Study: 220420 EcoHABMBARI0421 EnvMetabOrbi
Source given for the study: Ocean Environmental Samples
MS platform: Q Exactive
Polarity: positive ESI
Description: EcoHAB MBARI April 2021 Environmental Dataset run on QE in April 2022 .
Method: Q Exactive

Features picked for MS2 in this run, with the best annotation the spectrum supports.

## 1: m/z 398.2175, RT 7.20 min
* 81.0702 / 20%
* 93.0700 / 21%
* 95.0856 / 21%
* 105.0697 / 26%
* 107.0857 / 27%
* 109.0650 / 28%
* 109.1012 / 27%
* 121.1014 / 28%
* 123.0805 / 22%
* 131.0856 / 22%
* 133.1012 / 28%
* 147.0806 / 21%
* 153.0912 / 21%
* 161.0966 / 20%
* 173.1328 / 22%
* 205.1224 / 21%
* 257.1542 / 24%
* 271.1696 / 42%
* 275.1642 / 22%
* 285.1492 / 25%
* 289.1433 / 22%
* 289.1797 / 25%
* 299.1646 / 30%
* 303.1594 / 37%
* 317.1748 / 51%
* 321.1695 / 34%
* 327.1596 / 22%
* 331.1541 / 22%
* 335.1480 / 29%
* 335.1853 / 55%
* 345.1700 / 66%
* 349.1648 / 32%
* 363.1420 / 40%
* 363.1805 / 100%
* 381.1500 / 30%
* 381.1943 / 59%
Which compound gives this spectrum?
Peaks explained: 363.1805 C20H27O6+, 345.1700 C20H25O5+, 335.1853 C19H27O5+, 317.1748 C19H25O4+. Ion C20H32NO7+, likely [M+NH4]+ of C20H28O7; structure open. Confidence 0.96.

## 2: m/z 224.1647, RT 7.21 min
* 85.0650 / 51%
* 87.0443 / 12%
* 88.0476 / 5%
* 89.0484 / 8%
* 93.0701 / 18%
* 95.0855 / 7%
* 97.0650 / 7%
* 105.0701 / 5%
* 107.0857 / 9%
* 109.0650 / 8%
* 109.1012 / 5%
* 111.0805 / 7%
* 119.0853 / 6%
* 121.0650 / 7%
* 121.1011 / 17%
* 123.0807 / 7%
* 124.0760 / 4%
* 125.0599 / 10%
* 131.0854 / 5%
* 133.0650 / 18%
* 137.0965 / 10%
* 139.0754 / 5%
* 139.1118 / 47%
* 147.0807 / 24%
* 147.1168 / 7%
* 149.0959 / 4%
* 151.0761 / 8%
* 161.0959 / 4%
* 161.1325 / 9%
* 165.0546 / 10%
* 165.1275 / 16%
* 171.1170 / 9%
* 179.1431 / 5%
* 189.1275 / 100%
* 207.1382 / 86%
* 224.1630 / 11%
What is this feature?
Fragment formulas: 207.1382 C13H19O2+, 189.1275 C13H17O+. Composition C13H22NO2+; not identified further. Confidence 1.00.

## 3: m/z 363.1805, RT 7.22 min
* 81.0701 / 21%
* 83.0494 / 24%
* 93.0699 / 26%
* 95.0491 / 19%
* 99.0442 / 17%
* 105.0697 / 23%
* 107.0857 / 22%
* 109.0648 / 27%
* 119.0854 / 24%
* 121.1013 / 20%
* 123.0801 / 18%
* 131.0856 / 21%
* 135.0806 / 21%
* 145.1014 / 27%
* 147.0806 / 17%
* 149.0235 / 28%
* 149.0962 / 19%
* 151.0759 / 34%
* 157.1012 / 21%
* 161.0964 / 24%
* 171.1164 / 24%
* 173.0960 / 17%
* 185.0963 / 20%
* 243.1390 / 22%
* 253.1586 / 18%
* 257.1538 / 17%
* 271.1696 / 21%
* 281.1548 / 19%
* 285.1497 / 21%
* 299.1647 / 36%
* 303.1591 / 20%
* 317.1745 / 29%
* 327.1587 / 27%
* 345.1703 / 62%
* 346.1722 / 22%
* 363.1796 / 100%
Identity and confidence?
Peaks explained: 345.1703 C20H25O5+, 317.1745 C19H25O4+, 299.1647 C19H23O3+, 151.0759 C9H11O2+. Composition C20H27O6+; not identified further. Confidence 1.00.

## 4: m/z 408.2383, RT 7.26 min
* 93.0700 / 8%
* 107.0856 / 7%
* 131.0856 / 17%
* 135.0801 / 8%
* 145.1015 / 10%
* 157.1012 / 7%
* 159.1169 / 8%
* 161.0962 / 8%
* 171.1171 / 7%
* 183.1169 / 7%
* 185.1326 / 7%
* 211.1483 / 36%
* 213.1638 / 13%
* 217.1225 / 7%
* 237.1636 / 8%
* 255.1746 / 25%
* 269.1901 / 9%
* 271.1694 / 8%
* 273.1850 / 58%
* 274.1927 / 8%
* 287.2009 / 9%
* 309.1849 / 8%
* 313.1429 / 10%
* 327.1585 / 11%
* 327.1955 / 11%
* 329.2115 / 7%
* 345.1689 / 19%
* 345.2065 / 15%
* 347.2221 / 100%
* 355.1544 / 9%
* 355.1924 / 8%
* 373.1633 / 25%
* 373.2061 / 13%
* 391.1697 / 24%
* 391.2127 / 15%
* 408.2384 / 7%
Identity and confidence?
Ion C22H34NO6+, likely [M+NH4]+ of C22H30O6; structure open. Confidence 0.97.

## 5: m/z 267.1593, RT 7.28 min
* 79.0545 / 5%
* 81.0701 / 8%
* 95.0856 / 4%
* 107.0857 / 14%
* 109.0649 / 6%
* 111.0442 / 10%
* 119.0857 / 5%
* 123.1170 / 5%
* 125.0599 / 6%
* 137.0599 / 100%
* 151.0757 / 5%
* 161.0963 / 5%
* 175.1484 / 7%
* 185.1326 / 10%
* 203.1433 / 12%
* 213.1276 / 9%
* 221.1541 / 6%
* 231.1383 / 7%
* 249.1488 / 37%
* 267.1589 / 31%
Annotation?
Main product ions: 249.1488 C15H21O3+, 137.0599 C8H9O2+. Composition C15H23O4+; not identified further. Possibly formed in the source. Confidence 1.00.

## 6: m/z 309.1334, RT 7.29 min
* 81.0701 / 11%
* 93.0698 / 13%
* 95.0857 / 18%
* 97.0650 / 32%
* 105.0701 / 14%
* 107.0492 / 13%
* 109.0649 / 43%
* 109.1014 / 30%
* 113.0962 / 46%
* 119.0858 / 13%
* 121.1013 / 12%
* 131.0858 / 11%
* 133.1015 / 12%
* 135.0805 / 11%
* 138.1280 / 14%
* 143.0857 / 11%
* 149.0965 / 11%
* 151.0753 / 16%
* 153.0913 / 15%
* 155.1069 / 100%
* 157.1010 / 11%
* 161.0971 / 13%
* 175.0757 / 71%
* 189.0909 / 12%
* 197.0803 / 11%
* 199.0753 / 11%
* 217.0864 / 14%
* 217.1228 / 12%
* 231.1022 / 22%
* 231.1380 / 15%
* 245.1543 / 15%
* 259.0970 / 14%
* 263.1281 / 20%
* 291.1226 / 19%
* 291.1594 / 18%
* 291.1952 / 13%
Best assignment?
Main product ions: 175.0757 C11H11O2+, 155.1069 C9H15O2+, 113.0962 C7H13O+, 109.0649 C7H9O+. Composition C16H21O6+; not identified further. Confidence 0.95.

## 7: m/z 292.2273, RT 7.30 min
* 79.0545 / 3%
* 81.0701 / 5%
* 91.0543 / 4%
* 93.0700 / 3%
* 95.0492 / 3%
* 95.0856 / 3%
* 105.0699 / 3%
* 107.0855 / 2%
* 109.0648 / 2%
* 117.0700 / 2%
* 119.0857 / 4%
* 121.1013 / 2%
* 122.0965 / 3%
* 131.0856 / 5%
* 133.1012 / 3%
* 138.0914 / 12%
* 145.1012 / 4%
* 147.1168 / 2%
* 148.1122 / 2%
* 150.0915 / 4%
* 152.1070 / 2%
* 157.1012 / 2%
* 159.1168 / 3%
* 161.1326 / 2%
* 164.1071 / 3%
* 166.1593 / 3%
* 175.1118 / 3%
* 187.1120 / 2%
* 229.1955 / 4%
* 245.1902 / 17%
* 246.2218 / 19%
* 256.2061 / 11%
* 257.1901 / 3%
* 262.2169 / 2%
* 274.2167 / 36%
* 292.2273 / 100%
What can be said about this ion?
Fragment formulas: 274.2167 C18H28NO+, 246.2218 C17H28N+, 245.1902 C17H25O+. Composition C18H30NO2+; not identified further. Confidence 1.00.

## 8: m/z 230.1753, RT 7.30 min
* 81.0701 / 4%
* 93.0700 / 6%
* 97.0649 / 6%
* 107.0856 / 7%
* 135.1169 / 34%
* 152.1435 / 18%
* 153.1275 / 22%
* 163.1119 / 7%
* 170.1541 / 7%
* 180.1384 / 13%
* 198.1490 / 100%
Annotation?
Ion C12H24NO3+, likely [M+H]+ of C12H23NO3; structure open. Confidence 1.00.

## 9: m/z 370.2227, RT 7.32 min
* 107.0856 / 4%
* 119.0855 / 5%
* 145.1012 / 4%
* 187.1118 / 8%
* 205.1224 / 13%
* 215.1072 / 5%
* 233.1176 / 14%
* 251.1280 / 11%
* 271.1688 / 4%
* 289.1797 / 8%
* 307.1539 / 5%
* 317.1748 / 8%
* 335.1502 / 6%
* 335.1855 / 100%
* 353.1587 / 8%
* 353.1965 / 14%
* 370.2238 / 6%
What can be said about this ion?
Fragment formulas: 353.1965 C19H29O6+, 335.1855 C19H27O5+, 205.1224 C13H17O2+. Ion C19H32NO6+, likely [M+NH4]+ of C19H28O6; structure open. Confidence 0.95.

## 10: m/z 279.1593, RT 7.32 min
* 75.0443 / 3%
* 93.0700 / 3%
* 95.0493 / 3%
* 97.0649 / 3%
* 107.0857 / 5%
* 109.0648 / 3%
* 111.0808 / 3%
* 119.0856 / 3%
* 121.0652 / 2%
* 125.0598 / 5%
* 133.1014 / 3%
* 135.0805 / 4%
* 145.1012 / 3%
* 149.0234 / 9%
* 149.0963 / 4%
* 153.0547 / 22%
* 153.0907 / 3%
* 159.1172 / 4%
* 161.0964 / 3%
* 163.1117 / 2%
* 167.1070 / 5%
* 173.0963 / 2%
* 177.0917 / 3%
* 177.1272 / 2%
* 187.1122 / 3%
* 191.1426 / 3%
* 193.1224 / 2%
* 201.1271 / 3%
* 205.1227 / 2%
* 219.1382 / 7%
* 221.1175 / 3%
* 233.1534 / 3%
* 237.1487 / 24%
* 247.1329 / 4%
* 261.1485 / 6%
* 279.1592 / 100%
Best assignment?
Assigned ions: 237.1487 C14H21O3+, 153.0547 C8H9O3+, 149.0234 C8H5O3+. Composition C16H23O4+; not identified further. Confidence 1.00.

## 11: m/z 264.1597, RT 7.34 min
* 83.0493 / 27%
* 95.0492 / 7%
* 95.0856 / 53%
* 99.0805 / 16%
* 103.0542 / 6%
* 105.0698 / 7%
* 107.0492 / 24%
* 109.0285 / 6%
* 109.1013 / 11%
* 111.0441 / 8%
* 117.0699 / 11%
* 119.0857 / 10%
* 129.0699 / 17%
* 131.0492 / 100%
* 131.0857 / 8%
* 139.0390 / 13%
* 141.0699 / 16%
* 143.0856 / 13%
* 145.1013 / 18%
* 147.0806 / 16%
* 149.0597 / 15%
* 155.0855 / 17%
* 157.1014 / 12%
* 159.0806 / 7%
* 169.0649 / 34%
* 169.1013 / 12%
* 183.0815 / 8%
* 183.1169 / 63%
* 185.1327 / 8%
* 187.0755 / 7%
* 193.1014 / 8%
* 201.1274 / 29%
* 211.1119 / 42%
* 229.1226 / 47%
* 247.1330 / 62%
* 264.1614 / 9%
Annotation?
Main product ions: 183.1169 C14H15+, 131.0492 C9H7O+. Ion C15H22NO3+, likely [M+NH4]+ of C15H18O3; structure open. Confidence 0.97.

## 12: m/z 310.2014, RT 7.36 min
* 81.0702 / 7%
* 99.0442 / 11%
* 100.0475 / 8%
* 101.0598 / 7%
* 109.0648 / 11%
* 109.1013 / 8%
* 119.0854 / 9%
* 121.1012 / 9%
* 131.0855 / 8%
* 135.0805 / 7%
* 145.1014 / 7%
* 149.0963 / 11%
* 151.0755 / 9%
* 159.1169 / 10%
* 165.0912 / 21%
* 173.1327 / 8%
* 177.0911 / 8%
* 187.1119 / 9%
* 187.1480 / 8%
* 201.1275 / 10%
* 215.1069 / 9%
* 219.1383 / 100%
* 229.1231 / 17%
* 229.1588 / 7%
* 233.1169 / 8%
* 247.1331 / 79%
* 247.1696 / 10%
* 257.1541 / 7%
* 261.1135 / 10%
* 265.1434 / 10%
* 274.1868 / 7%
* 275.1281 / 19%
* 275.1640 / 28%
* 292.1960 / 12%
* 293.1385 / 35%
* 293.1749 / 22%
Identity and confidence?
Main product ions: 293.1749 C17H25O4+, 275.1640 C17H23O3+, 247.1331 C15H19O3+, 229.1231 C15H17O2+, 219.1383 C14H19O2+, 165.0912 C10H13O2+. Ion C17H28NO4+, likely [M+NH4]+ of C17H24O4; structure open. Confidence 0.98.

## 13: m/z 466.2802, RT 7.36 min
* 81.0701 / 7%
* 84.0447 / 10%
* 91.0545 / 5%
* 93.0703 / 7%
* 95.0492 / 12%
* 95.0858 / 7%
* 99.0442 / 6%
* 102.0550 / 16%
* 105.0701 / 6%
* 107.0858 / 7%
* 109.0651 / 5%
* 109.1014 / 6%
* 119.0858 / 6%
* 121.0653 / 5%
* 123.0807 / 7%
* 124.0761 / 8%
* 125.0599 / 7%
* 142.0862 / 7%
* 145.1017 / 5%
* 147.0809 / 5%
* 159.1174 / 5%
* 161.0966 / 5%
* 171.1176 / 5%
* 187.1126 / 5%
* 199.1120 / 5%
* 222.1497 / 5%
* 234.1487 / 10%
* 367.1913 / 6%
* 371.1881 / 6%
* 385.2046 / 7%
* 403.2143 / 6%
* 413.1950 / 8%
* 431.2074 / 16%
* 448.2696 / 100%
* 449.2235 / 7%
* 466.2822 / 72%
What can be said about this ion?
Peaks explained: 448.2696 C25H38NO6+, 234.1487 C14H20NO2+, 102.0550 C4H8NO2+, 95.0492 C6H7O+. Composition C25H40NO7+; not identified further. Confidence 1.00.

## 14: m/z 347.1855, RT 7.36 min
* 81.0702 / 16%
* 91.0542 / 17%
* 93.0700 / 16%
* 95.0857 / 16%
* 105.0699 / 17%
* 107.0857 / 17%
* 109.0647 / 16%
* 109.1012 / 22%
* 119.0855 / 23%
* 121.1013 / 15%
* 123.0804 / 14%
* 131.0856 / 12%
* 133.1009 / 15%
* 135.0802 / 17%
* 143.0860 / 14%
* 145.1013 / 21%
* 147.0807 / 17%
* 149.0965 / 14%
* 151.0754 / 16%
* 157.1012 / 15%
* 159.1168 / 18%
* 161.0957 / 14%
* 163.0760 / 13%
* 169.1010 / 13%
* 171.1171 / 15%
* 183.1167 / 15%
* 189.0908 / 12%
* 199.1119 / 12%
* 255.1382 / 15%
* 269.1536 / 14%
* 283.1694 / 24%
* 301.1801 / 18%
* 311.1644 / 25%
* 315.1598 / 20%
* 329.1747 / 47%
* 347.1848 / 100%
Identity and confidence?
Fragment formulas: 329.1747 C20H25O4+, 311.1644 C20H23O3+, 283.1694 C19H23O2+, 145.1013 C11H13+, 119.0855 C9H11+, 109.1012 C8H13+. Composition C20H27O5+; not identified further. Confidence 0.99.

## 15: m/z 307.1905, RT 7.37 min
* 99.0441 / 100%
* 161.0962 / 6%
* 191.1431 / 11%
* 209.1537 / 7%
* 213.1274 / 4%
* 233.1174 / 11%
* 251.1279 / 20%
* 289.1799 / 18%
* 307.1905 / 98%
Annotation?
Peaks explained: 251.1279 C14H19O4+, 99.0441 C5H7O2+. Composition C18H27O4+; not identified further. Confidence 0.99.

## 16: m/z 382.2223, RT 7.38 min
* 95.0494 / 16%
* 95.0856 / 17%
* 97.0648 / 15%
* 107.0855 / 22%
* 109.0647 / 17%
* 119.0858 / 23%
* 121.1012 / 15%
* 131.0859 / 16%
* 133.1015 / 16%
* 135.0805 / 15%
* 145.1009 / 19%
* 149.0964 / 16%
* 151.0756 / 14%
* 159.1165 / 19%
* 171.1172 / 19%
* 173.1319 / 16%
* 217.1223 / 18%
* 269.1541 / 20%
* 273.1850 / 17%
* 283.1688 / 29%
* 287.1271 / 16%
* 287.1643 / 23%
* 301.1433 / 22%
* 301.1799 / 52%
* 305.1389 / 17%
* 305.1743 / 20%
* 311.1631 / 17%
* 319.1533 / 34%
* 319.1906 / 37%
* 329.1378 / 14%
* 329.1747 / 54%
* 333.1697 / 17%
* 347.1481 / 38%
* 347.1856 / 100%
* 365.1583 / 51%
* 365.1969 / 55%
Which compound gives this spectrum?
Main product ions: 365.1969 C20H29O6+, 347.1856 C20H27O5+, 329.1747 C20H25O4+, 301.1799 C19H25O3+. Ion C20H32NO6+, likely [M+NH4]+ of C20H28O6; structure open. Confidence 0.97.

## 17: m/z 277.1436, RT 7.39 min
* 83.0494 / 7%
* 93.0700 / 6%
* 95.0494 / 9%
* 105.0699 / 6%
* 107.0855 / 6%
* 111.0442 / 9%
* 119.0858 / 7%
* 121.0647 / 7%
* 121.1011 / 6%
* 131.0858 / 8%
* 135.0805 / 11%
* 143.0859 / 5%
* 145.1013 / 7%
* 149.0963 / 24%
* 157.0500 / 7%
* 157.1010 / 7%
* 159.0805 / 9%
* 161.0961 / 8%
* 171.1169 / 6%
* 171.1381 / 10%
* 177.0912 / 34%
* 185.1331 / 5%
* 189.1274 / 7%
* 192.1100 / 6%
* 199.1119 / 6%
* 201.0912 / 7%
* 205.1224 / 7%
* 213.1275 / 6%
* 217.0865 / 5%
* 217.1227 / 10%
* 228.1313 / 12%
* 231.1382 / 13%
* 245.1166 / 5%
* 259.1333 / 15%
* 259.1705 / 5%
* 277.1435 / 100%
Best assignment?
Fragments: 259.1333 C16H19O3+, 231.1382 C15H19O2+, 177.0912 C11H13O2+, 149.0963 C10H13O+. Composition C16H21O4+; not identified further. Confidence 0.99.

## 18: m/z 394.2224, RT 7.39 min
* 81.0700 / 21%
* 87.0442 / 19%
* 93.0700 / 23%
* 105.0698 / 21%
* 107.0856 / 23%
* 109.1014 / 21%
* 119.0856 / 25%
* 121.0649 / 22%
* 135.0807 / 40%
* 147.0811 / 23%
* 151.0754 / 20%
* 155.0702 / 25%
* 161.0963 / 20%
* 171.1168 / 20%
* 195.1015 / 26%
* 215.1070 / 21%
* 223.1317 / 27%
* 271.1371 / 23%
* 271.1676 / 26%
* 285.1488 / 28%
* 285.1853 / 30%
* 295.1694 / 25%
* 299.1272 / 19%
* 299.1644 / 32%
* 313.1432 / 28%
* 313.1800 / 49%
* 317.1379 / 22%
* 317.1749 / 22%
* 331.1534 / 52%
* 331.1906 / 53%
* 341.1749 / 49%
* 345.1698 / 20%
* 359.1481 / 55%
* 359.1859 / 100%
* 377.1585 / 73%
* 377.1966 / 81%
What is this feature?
Assigned ions: 377.1966 C21H29O6+, 359.1859 C21H27O5+, 331.1906 C20H27O4+. Ion C21H32NO6+, likely [M+NH4]+ of C21H28O6; structure open. Confidence 0.94.
